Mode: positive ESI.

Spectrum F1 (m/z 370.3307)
strong (>30%): 55.0545 [C4H7+] 57.0702 [C4H9+] 67.0543 [C5H7+] 69.0700 [C5H9+] 79.0542 [C6H7+] 81.0698 [C6H9+] 83.0854 [C6H11+] 91.0542 [C7H7+] 95.0855 [C7H11+] 97.1014 [C7H13+] 109.1012 [C8H13+] 135.1170 [C10H15+] 147.1167 [C11H15+] 161.1324 [C12H17+] 184.0732 335.2935 [C22H39O2+] 352.3212 [C22H42NO2+]
medium (5-30%): 65.0387 [C5H5+] 86.0963 [C5H12N+] 93.0697 [C7H9+] 95.0490 [C6H7O+] 107.0856 [C8H11+]
Call: Formula only (level 4): ion C22H44NO3+; adduct uncertain. RT 13.5 min.

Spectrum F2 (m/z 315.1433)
strong (>30%): 133.0648 [C9H9O+]
medium (5-30%): 51.0233 [C4H3+] 69.0337 [C4H5O+] 95.0492 [C6H7O+] 134.0684
weak (<5%): 50.0154 53.0389 [C4H5+] 56.9649 77.0386 [C6H5+] 79.0543 83.0491 84.9597 91.0546 105.0445 105.0697 [C8H9+] 129.0541 [C6H9O3+] 147.0652 151.0753 165.0757 [C6H13O5+] 297.1343
Call: Likely formula C15H22O7 ([M+H]+, ion C15H23O7+). (p = 0.93). RT 6.9 min.

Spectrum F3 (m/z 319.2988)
strong (>30%): 67.0543 [C5H7+] 81.0699 [C6H9+] 95.0855 [C7H11+] 109.1012 [C8H13+] 319.2993 [C22H39O+ precursor]
medium (5-30%): 53.0025 [C3HO+] 53.0390 [C4H5+] 55.0546 [C4H7+] 57.0702 [C4H9+] 65.0387 [C5H5+] 69.0700 [C5H9+] 71.0856 [C5H11+] 79.0542 [C6H7+] 83.0854 [C6H11+] 91.0543 [C7H7+] 93.0699 [C7H9+] 95.0491 [C6H7O+] 97.1013 [C7H13+] 121.1010 [C9H13+] 123.1168 [C9H15+] 135.1170 [C10H15+] 301.2888 [C22H37+]
Call: Ion formula C22H39O+; adduct and structure open. (p = 0.99). RT 15.0 min.

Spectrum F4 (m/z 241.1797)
strong (>30%): 55.0545 [C4H7+] 57.0702 [C4H9+] 67.0544 [C5H7+] 69.0699 [C5H9+] 81.0698 [C6H9+] 83.0854 [C6H11+] 93.0698 [C7H9+] 95.0854 [C7H11+] 121.1011 [C9H13+]
medium (5-30%): 53.0026 [C3HO+] 56.9650 71.0855 [C5H11+] 79.0543 [C6H7+] 95.0491 97.0649 [C6H9O+] 97.1012 [C7H13+] 107.0856 [C8H11+] 109.1012 [C8H13+] 125.0961 [C8H13O+] 135.1167 [C10H15+] 177.1641 [C13H21+] 187.1481
Call: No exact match. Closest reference: FA 13:1;O2 ([M+H-H2O]+ 227.1642), shifted by +14.0157 (+CH2). (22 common, 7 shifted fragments) Ion formula C14H25O3+. Probably one more CH2 (methylated form or homolog); the site is not known. The scaffold is a hypothesis. RT 10.6 min.

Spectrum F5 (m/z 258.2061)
strong (>30%): 69.0699 [C5H9+] 240.1957 [C14H26NO2+]
medium (5-30%): 55.0545 [C4H7+] 57.0702 [C4H9+] 67.0544 [C5H7+] 79.0542 [C6H7+] 81.0699 [C6H9+] 83.0853 [C6H11+] 93.0698 [C7H9+] 95.0854 [C7H11+] 97.1010 [C7H13+] 218.1511 241.1994
weak (<5%): 53.0027 56.9652 57.9815 81.9414 82.0651 [C5H8N+] 114.0913 [C6H12NO+] 117.0521 121.1008 [C9H13+] 252.9442
Call: Likely formula C14H27NO3 ([M+H]+, ion C14H28NO3+). (p = 0.88). RT 9.6 min.
Possible structures for C14H27NO3 [M+H]+ (probability): 14-amino-14-oxotetradecanoic acid, NC(=O)CCCCCCCCCCCCC(=O)O (in silico), p=0.16; other, p=0.84

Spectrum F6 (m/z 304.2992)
strong (>30%): 58.0654 [C3H8N+] 65.0387 [C5H5+] 91.0542 [C7H7+] 304.2993 [C21H38N+ precursor]
weak (<5%): 53.0026 128.9781 256.8788
Call: Benzododecinium, CCCCCCCCCCCC[N+](C)(C)Cc1ccccc1 or a close isomer (C21H38N, [M]+). Likely class: Benzene and substituted derivatives. (p = 0.90). RT 13.9 min.
Possible structures for C21H38N [M]+ (probability): Benzododecinium, CCCCCCCCCCCC[N+](C)(C)Cc1ccccc1, p=0.90; other, p=0.10

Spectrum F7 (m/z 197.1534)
strong (>30%): 55.0546 [C4H7+] 67.0544 [C5H7+] 69.0702 [C5H9+] 81.0699 [C6H9+] 95.0855 [C7H11+]
medium (5-30%): 53.0025 [C3HO+] 53.0389 [C4H5+] 55.0181 [C3H3O+] 56.0499 57.0702 [C4H9+] 79.0544 [C6H7+] 83.0855 [C6H11+] 84.0443 91.0542 [C7H7+] 93.0700 [C7H9+] 95.0488 [C6H7O+] 179.1429 [C12H19O+]
weak (<5%): 50.0154
Call: Ion formula C12H21O2+; adduct and structure open. (p = 1.00). RT 15.3 min.

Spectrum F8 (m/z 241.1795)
strong (>30%): 51.0233 [C4H3+] 55.0546 [C4H7+] 57.0701 [C4H9+] 67.0543 [C5H7+] 69.0700 [C5H9+] 79.0541 [C6H7+] 81.0697 [C6H9+] 93.0700 [C7H9+] 95.0492 [C6H7O+] 95.0854 [C7H11+] 105.0334 [C7H5O+] 121.1012 [C9H13+] 163.1481 [C12H19+] 181.1585 [C12H21O+]
medium (5-30%): 53.0025 [C3HO+] 53.0389 [C4H5+] 56.9650 71.0856 [C5H11+] 83.0855 [C6H11+] 107.0855 [C8H11+] 223.1692 [C14H23O2+] 241.1790 [C14H25O3+ precursor]
Call: Ion formula C14H25O3+; adduct and structure open. (p = 0.99). RT 11.3 min.

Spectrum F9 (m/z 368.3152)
strong (>30%): 53.0390 [C4H5+] 55.0546 [C4H7+] 57.0702 [C4H9+] 67.0544 [C5H7+] 79.0542 [C6H7+] 81.0699 [C6H9+] 83.0855 [C6H11+] 91.0542 [C7H7+] 93.0700 [C7H9+] 95.0855 [C7H11+] 109.1013 [C8H13+] 226.1795 [C13H24NO2+] 333.2799 [C22H37O2+] 350.3060 [C22H40NO2+] 368.3166 [C22H42NO3+ precursor]
medium (5-30%): 65.0387 [C5H5+] 69.0700 [C5H9+] 71.0856 [C5H11+] 95.0492 [C6H7O+] 121.1015 [C9H13+] 147.1171 [C11H15+] 161.1322 [C12H17+]
Call: Ion formula C22H42NO3+; adduct and structure open. (p = 0.99). RT 14.3 min.

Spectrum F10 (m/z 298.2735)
strong (>30%): 55.0546 [C4H7+] 57.0701 [C4H9+] 67.0544 [C5H7+] 69.0699 [C5H9+] 71.0854 [C5H11+] 81.0699 [C6H9+] 83.0857 [C6H11+] 95.0856 [C7H11+] 97.1013 [C7H13+] 298.2742 [C18H36NO2+ precursor]
medium (5-30%): 79.0542 [C6H7+] 93.0704 [C7H9+] 107.0857 [C8H11+] 109.1012 [C8H13+] 123.1171 [C9H15+] 135.1163 [C10H15+] 157.1120 163.1472 [C12H19+] 169.1220 [C10H17O2+] 279.2311 280.2343 281.2488
Call: Ion formula C18H36NO2+; adduct and structure open. (p = 1.00). RT 13.4 min.

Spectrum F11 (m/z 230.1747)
strong (>30%): 55.0545 [C4H7+] 69.0699 [C5H9+] 212.1645 [C12H22NO2+]
medium (5-30%): 53.0025 57.0702 [C4H9+] 67.0543 [C5H7+] 79.0542 [C6H7+] 81.0699 [C6H9+] 83.0854 [C6H11+] 93.0701 [C7H9+] 149.1322 166.1590 213.1665
weak (<5%): 55.0182 [C3H3O+] 71.0856 [C5H11+] 86.0598 95.0854 [C7H11+] 97.0648 [C6H9O+] 107.0855 [C8H11+] 111.0802 [C7H11O+] 167.1424 [C11H19O+] 184.1697
Call: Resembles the [M+H]+ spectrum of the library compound (CCCC(C)CC(CN)CC(=O)O, m/z 188.1645); the precursor differs by +C2H2O. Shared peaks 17, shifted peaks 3. So [M+H]+ of C12H23NO3. The formula is firmer than the structure. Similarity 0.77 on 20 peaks. RT 8.2 min.

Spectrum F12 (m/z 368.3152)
strong (>30%): 53.0389 [C4H5+] 55.0545 [C4H7+] 57.0702 [C4H9+] 67.0544 [C5H7+] 69.0700 [C5H9+] 79.0542 [C6H7+] 81.0699 [C6H9+] 83.0854 [C6H11+] 91.0543 [C7H7+] 93.0700 [C7H9+] 95.0491 [C6H7O+] 95.0855 [C7H11+] 107.0855 [C8H11+] 109.1012 [C8H13+] 135.1166 [C10H15+] 147.1167 [C11H15+] 161.1326 [C12H17+] 333.2779 [C22H37O2+] 350.3047 [C22H40NO2+] 351.2839
medium (5-30%): 105.0700 [C8H9+] 121.1011 [C9H13+]
Call: Ion formula C22H42NO3+; adduct and structure open. (p = 0.99). RT 12.6 min.

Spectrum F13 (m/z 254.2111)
strong (>30%): 50.0156 [C4H2+•] 51.0233 [C4H3+] 53.0389 [C4H5+] 55.0545 [C4H7+] 56.9651 57.0701 [C4H9+] 67.0544 [C5H7+] 69.0699 [C5H9+] 95.0491 [C6H7O+] 141.0002 158.0267 214.0901 254.2122 [C15H28NO2+ precursor]
medium (5-30%): 55.0182 [C3H3O+] 79.0542 [C6H7+] 81.0700 [C6H9+] 83.0854 [C6H11+] 95.0856 [C7H11+] 105.0448 121.1014 [C9H13+] 231.9956 250.0052
Call: Ion formula C15H28NO2+; adduct and structure open. Another ion of the same compound would help confirm this. (p = 0.96). RT 10.4 min.

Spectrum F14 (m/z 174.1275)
strong (>30%): 51.0233 [C4H3+] 144.0807 [C10H10N+] 174.1278 [C12H16N+ precursor]
medium (5-30%): 50.0154 [C4H2+•] 53.0025 56.9650 58.0655 [C3H8N+] 63.0232 [C5H3+] 91.0542 [C7H7+] 106.0654 [C7H8N+] 117.0573 [C8H7N+•] 118.0649 [C8H8N+] 130.0648 [C9H8N+] 132.0808 [C9H10N+] 158.0961 [C11H12N+]
weak (<5%): 53.9943 57.0701 [C4H9+]
Call: Likely formula C12H15N ([M+H]+, ion C12H16N+). (p = 0.70). RT 11.1 min.
Possible structures for C12H15N [M+H]+ (probability): 2,2,4-Trimethyl-1,2-dihydroquinoline, CC1=CC(C)(C)Nc2ccccc21, p=0.22; other, p=0.78

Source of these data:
Sample origin: Homo sapiens
Acquired on: Q Exactive
Study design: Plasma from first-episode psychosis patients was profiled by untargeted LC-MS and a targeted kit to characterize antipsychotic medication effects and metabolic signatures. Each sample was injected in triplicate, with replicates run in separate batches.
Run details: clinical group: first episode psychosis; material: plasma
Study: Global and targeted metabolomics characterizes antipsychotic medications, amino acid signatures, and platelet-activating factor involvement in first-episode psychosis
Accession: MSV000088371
